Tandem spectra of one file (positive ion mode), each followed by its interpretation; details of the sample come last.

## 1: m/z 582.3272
strong (>30%): 117.055 [C5H9O3+] 135.081 173.096 [C12H13O+] 191.107 [C12H15O2+] 209.117 [C12H17O3+] 281.175 [C16H25O4+]
medium (5-30%): 161.096 [C11H13O+] 210.121 263.164 [C16H23O3+] 307.154 [C17H23O5+] 325.165 [C17H25O6+] 337.253 [C24H33O+] 412.284 [C26H38NO3+ (loss of C4H10O7)] 466.331 [C27H46O6+•]
Assignment: Likely formula C30H44O10 ([M+NH4]+, ion C30H48NO10+). It comes off at 491 s.

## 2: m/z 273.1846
strong (>30%): 71.087 [C5H11+] 73.066 [C4H9O+] 85.029 [C4H5O2+ (loss of C14H20)] 97.102 [C7H13+ (loss of C11H12O2)] 101.024 101.060 [C5H9O2+ (loss of C13H16)] 105.071 [C8H9+ (loss of C10H16O2)] 111.081 [C7H11O+ (loss of C11H14O)] 121.102 [C9H13+ (loss of C9H12O2)] 139.076 [C8H11O2+ (loss of C10H14)] 157.086 213.128 [C15H17O+ (loss of C3H8O)] 241.122 271.206
Assignment: Likely formula C18H24O2 ([M+H]+, ion C18H25O2+). It comes off at 490 s.
Chance of each structure for C18H24O2 [M+H]+: Geranyl phenylacetate, CC(C)=CCCC(C)=CCOC(=O)Cc1ccccc1 0.21; something else 0.79

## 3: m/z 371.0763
strong (>30%): 329.029 [C16H9O8+ (loss of C3H6)]
medium (5-30%): 69.035 [C4H5O+] 105.071 [C8H9+] 301.107 327.050 [C17H11O7+ (loss of C2H4O)] 327.087 [C18H15O6+ (loss of CO2)] 330.033 335.237 353.065 [C19H13O7+ (loss of H2O)] 353.103 353.247 355.263 371.075 [C19H15O8+ precursor]
weak (<5%): 354.250
Assignment: Ion formula C19H15O8+; adduct and structure open. This ion alone may not settle the call. It comes off at 492 s.

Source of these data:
Source: Fusarium fujikuroi
MS platform: Q Exactive
Treatment: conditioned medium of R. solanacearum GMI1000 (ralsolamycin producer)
Material: culture extract
Medium: low-nitrogen ICI medium (6 mM NH4NO3)
Title: Fusarium
Accession: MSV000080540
